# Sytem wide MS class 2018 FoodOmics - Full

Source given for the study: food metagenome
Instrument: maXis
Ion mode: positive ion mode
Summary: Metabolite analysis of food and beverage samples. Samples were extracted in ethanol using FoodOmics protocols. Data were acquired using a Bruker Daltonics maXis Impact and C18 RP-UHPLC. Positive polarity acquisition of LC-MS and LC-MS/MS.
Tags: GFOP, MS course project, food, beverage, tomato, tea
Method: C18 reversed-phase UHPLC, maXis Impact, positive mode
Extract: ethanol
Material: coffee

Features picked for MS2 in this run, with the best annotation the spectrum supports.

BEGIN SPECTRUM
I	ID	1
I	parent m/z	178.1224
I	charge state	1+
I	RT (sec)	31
92.0499[92] = C6H6N+ loss of C5H10O
93.0566[57]
104.0492[49] = C7H6N+ loss of C4H10O
106.0661[96]
107.0733[594] = C7H9N+•
108.0458[41]
108.0796[242]
117.0570[46]
118.0644[43] = C8H8N+ loss of C3H8O
120.0429[52]
120.0810[359] = C8H10N+ loss of C3H6O
121.0882[114] = C8H11N+•
122.0590[124] = C7H8NO+ loss of C4H8
123.0677[66] = C7H9NO+•
125.0472[47]
131.0620[41]
132.0798[358] = C9H10N+ loss of C2H6O
133.0555[68]
133.0850[71]
134.0584[98]
134.0974[41]
135.0658[62]
136.0747[75] = C8H10NO+ loss of C3H6
148.0753[295] = C9H10NO+ loss of C2H6
150.0549[52]
160.0721[45]
176.0709[223]
178.1221[999] = precursor
END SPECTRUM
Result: Likely formula C11H15NO ([M+H]+, ion C11H16NO+). Confidence 0.93.

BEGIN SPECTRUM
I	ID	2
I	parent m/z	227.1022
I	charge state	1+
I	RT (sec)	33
70.0661[268]
82.0658[57] = C5H8N+
84.0447[804] = C4H6NO+
109.0527[62]
116.0705[307] = C5H10NO2+
118.0649[51] = C8H8N+
122.0597[57] = C7H8NO+
123.0439[70] = C7H7O2+
124.0746[50] = C7H10NO+
125.0701[377] = C6H9N2O+
128.0740[50]
135.0840[62]
136.0757[127] = C8H10NO+ loss of C2H5NO3
137.0814[80]
138.0798[88]
139.0836[51]
147.0946[58]
148.0727[56]
151.0883[66]
152.0711[62] = C8H10NO2+ loss of C2H5NO2
153.1049[63]
165.0708[59]
166.0859[90] = C9H12NO2+ loss of CH3NO2
180.0621[68]
180.1001[120]
181.0971[999] = C9H13N2O2+ loss of CH2O2
182.0987[80]
209.0923[58] = C10H13N2O3+ loss of H2O
END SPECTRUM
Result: Likely formula C10H14N2O4 ([M+H]+, ion C10H15N2O4+). Likely class: Carboxylic acids and derivatives. Confidence 0.95.

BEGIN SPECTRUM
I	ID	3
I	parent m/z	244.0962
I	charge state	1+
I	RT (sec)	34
108.0446[717] = C6H6NO+
109.0490[67]
122.0594[211] = C7H8NO+
123.0441[999] = C7H7O2+
124.0467[54]
126.0528[64]
134.0597[156] = C8H8NO+
137.0600[54] = C8H9O2+
244.0970[750] = precursor
END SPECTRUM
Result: Likely formula C14H13NO3 ([M+H]+, ion C14H14NO3+). Confidence 0.80.

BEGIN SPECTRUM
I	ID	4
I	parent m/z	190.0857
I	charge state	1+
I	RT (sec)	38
91.0563[58]
104.0501[78] = C7H6N+ loss of C4H6O2
108.0462[89]
115.0531[95] = C9H7+ loss of C2H5NO2
116.9863[40]
117.0682[44]
118.0658[67] = C8H8N+ loss of C3H4O2
120.0787[39]
122.0563[47]
132.0819[54]
133.0531[110]
134.0605[135] = C8H8NO+ loss of C3H4O
135.0692[45]
136.0378[100]
142.0671[68]
144.0799[36] = C10H10N+ loss of CH2O2
145.0617[54]
146.0601[361] = C9H8NO+ loss of C2H4O
147.0679[213] = C9H9NO+•
148.0745[113] = C9H10NO+ loss of C2H2O
159.0680[64] = C10H9NO+•
160.0766[145]
162.0916[345] = C10H12NO+ loss of CO
170.0614[36]
175.0627[39] = C10H9NO2+•
188.0701[178]
190.0853[999] = precursor
END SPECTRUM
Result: The ion is C11H12NO2+. Confidence 0.98.

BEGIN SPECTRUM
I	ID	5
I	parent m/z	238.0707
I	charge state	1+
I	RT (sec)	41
108.0448[148] = C6H6NO+
110.0610[78]
118.0671[92]
120.0465[62]
120.0784[71]
122.0598[91] = C7H8NO+
126.0550[73] = C6H8NO2+
135.0435[108] = C8H7O2+
136.0396[133] = C7H6NO2+
136.0783[96]
145.0256[73]
146.0594[271] = C9H8NO+ loss of C2H4O4
147.0446[262] = C9H7O2+ loss of C2H5NO3
148.0409[96]
148.0718[106]
150.0511[192]
162.0939[86]
163.0385[161] = C9H7O3+ loss of C2H5NO2
164.0708[523] = C9H10NO2+ loss of C2H2O3
165.0647[64]
174.0546[200] = C10H8NO2+ loss of CH2O2 + H2O
174.0912[79]
175.0614[94]
180.1034[62]
192.0655[999] = C10H10NO3+ loss of CH2O2
192.1018[644]
193.0712[149]
236.0900[82]
END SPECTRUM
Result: Likely formula C11H11NO5 ([M+H]+, ion C11H12NO5+). Confidence 0.93.

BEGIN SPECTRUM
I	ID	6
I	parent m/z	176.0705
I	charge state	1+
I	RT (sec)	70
106.0648[44] = C7H8N+ loss of C3H2O2
108.0443[999] = C6H6NO+ loss of C4H4O
109.0478[56]
120.0802[196] = C8H10N+ loss of C2O2
126.0543[96] = C6H8NO2+ loss of C4H2
132.0795[40]
133.0516[286] = C8H7NO+•
134.0588[231] = C8H8NO+ loss of C2H2O
146.0602[96] = C9H8NO+ loss of CH2O
148.0755[119] = C9H10NO+ loss of CO
176.0680[77]
END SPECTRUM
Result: The ion is C10H10NO2+. Confidence 1.00.

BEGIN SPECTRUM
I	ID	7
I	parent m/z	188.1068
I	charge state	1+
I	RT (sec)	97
92.0499[27] = C6H6N+ loss of C6H8O
94.0661[52]
95.0492[101] = C6H7O+ loss of C6H7N
107.0726[199] = C7H9N+•
125.0468[51]
130.0642[61] = C9H8N+ loss of C3H6O
131.0722[56]
144.0801[656] = C10H10N+ loss of C2H4O
145.0859[98]
158.0630[31]
158.0982[46]
160.1136[33]
172.0754[104] = C11H10NO+ loss of CH4
188.1065[999] = precursor
END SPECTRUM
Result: The ion is C12H14NO+. Likely class: Pyridines and derivatives. Confidence 0.95.

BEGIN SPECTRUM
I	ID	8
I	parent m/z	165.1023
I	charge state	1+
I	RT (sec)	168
94.0635[48]
95.0492[47] = C6H7O+ loss of C3H6N2
107.0587[70]
108.0673[254] = C6H8N2+•
109.0741[62]
121.0751[999] = C7H9N2+ loss of C2H4O
122.0828[816] = C7H10N2+•
126.0430[56]
131.0588[80]
132.0654[101]
148.0777[71]
END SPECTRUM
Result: Likely formula C9H12N2O ([M+H]+, ion C9H13N2O+). Confidence 0.95.
Candidates for C9H12N2O [M+H]+, with the chance of each: 30% 4-(2-methylpyrimidin-4-yl)butan-2-one, CC(=O)CCc1ccnc(C)n1 | 11% 4-(3-methylpyrazin-2-yl)butan-2-one, CC(=O)CCc1nccnc1C | 59% other

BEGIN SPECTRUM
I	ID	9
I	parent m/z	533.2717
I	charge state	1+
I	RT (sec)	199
84.0446[46] = C4H6NO+
129.0647[141] = C5H9N2O2+
136.0753[999] = C8H10NO+
137.0766[96]
145.0305[47]
163.0379[105] = C9H7O3+
177.0542[55] = C10H9O3+
195.0859[128] = C7H15O6+
212.1024[110] = C9H14N3O3+
240.0979[372] = C10H14N3O4+
241.1010[68]
249.1596[55] = C14H21N2O2+
375.1676[95]
403.1612[170] = C19H23N4O6+
531.2111[41]
END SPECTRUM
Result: Likely formula C25H36N6O7 ([M+H]+, ion C25H37N6O7+). Likely class: Polypeptides. Confidence 0.95.

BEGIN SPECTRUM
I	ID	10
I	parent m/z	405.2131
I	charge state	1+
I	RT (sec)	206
84.0438[90] = C4H6NO+
86.0970[276] = C5H12N+
131.1181[59] = C6H15N2O+
136.0758[999] = C8H10NO+
137.0782[106]
153.0640[79]
202.0874[115]
247.1080[773] = C13H15N2O3+
248.1118[66]
275.1031[45] = C14H15N2O4+
403.1834[57]
END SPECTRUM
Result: Likely formula C20H28N4O5 ([M+H]+, ion C20H29N4O5+). Confidence 0.96.

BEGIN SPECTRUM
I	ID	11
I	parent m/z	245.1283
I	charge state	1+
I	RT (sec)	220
70.0675[59]
98.0595[242] = C5H8NO+
103.0533[116] = C8H7+
118.0653[73] = C8H8N+
120.0806[999] = C8H10N+
121.0823[63]
126.0808[42]
130.0653[120] = C9H8N+
132.0780[61]
142.0665[48]
144.0814[85] = C10H10N+
146.0596[152] = C9H8NO+ loss of C5H9NO
153.0654[84] = C7H9N2O2+ loss of C7H8
154.0734[995] = C7H10N2O2+•
155.0757[52]
159.0912[231] = C10H11N2+ loss of C4H6O2
170.0584[83]
172.1104[91]
174.1264[44] = C12H16N+ loss of C2HNO2
188.0712[71] = C11H10NO2+ loss of C3H7N
198.0912[49] = C13H12NO+ loss of CH5NO
200.1066[50] = C13H14NO+ loss of CH3NO
217.1358[52]
245.1264[83] = precursor
END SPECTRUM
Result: The ion is C14H17N2O2+. Likely class: Carboxylic acids and derivatives. Confidence 1.00.

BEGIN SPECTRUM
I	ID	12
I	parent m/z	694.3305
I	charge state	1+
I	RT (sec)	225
86.0970[78] = C5H12N+
110.0717[455] = C5H8N3+
155.0945[185]
156.0767[667] = C6H10N3O2+
157.0775[63]
159.0931[528]
160.0959[107]
163.0387[549] = C9H7O3+
195.0879[75] = C8H11N4O2+
240.0988[69] = C11H10N7+
296.1508[129] = C16H18N5O+
307.1118[67]
324.1487[75] = C22H18N3+
325.1346[103]
328.1354[70] = C11H18N7O5+
341.1650[66]
342.1543[217]
343.1549[65]
353.1815[137]
539.2595[67] = C27H35N6O6+
649.3156[81]
677.3155[77]
691.2505[124]
691.3506[81]
692.2179[94]
692.2798[217]
692.3486[104]
694.3314[999] = precursor
END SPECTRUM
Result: Likely formula C33H43N9O8 ([M+H]+, ion C33H44N9O8+). Likely class: Polypeptides. Confidence 0.92.
Candidates for C33H43N9O8 [M+H]+, with the chance of each: 11% CCC(C)C(NC(=O)C(CCC(N)=O)NC(=O)C1CCC(=O)N1)C(=O)NC(Cc1c[nH]c2ccccc12)C(=O)NC(Cc1cnc[nH]1)C(=O)O (in silico) | 4% CC(C)CC(NC(=O)C(CCC(N)=O)NC(=O)C1CCC(=O)N1)C(=O)NC(Cc1c[nH]c2ccccc12)C(=O)NC(Cc1cnc[nH]1)C(=O)O (in silico) | 85% other

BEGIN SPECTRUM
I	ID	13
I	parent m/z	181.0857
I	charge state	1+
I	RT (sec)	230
83.0499[184] = C5H7O+ loss of C5H6O2
97.0300[45]
111.0442[708] = C6H7O2+ loss of C4H6O
112.0477[50]
135.0414[46]
139.0388[999] = C7H7O3+ loss of C3H6
139.0751[135] = C8H11O2+ loss of C2H2O
140.0434[54]
181.0855[484] = precursor
END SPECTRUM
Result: Likely formula C10H12O3 ([M+H]+, ion C10H13O3+). Confidence 0.96.

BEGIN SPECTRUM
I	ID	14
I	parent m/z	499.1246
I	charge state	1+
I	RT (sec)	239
86.0977[84]
98.0982[126]
120.0804[96]
135.0430[91] = C8H7O2+
136.0706[119]
145.0280[87] = C9H5O2+
148.0771[86]
149.0668[77]
163.0385[999] = C9H7O3+
164.0405[120]
189.1018[66]
190.0823[73]
191.0690[70] = C11H11O3+
211.1492[63]
225.0805[64]
230.1170[71]
239.1787[106]
253.1186[62]
283.0565[63]
285.1863[89]
286.1907[69]
287.1407[73]
297.0876[65]
319.0803[103] = C16H15O7+
479.1788[70]
496.2066[126]
497.1878[167]
497.2366[179]
END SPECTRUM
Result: The ion is C25H23O11+. Likely class: Cinnamic acids and derivatives. Confidence 0.97.
Candidates, with the chance of each: 7% Isochlorogenic acid A, O=C(C=Cc1ccc(O)c(O)c1)OC1CC(O)(C(=O)O)CC(OC(=O)C=Cc2ccc(O)c(O)c2)C1O as [M+H-H2O]+ | 6% 3,4-Dicaffeoyl-1,5-quinolactone, O=C(C=Cc1ccc(O)c(O)c1)OC1CC2(O)CC(OC2=O)C1OC(=O)C=Cc1ccc(O)c(O)c1 as [M+H]+ | 4% Cynarin, O=C(C=Cc1ccc(O)c(O)c1)OC1CC(OC(=O)C=Cc2ccc(O)c(O)c2)(C(=O)O)CC(O)C1O as [M+H-H2O]+ | 3% 3,4-di-O-caffeoylquinic acid, O=C(C=Cc1ccc(O)c(O)c1)OC1CC(O)(C(=O)O)CC(O)C1OC(=O)C=Cc1ccc(O)c(O)c1 as [M+H-H2O]+ | 80% other

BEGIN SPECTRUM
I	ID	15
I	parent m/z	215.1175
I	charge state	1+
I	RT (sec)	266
103.0557[168]
105.0702[830] = C8H9+
106.0724[85]
111.0555[999] = C5H7N2O+
141.0697[53] = C11H9+ loss of C2H6N2O
149.0676[63]
170.0611[60]
172.1019[56]
215.1164[155] = precursor
END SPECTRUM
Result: Likely formula C13H14N2O ([M+H]+, ion C13H15N2O+). Confidence 0.95.

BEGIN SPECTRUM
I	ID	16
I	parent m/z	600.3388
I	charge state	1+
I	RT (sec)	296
86.0969[119] = C5H12N+
116.0708[223] = C5H10NO2+
120.0806[999] = C8H10N+
121.0843[89]
163.0373[49]
197.1301[134]
225.1229[70] = C11H17N2O3+
229.1537[59] = C11H21N2O3+
233.1656[66]
344.1966[97] = C19H26N3O3+
372.1921[333]
373.1924[55]
457.2786[64] = C25H37N4O4+
END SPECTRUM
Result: Likely formula C31H45N5O7 ([M+H]+, ion C31H46N5O7+). Likely class: Polypeptides. Confidence 0.99.
Candidates for C31H45N5O7 [M+H]+, with the chance of each: 9% CCC(C)C(NC(=O)C(Cc1ccccc1)NC(=O)C(CC(C)C)NC(=O)C1CCC(=O)N1)C(=O)N1CCCC1C(=O)O (in silico) | 7% CCC(C)C(NC(=O)C1CCC(=O)N1)C(=O)NC(Cc1ccccc1)C(=O)NC(C(=O)N1CCCC1C(=O)O)C(C)CC (in silico) | 84% other

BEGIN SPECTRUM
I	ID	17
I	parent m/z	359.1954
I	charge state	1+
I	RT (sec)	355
96.0793[51]
121.1008[103] = C9H13+
138.1269[999] = C9H16N+
139.1311[60]
172.1118[252] = C12H14N+
285.1951[211] = C18H25N2O+ loss of C2H2O3
331.2019[769] = C19H27N2O3+ loss of CO
332.2017[118]
END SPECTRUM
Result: Likely formula C20H26N2O4 ([M+H]+, ion C20H27N2O4+). Confidence 0.90.

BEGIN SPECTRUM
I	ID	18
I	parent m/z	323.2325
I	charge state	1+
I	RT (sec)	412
194.1408[94]
209.1644[999] = C12H21N2O+
210.1670[128]
323.2334[431] = precursor
END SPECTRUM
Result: Best ion formula, uncertain: C18H31N2O3+. Confidence 0.64.
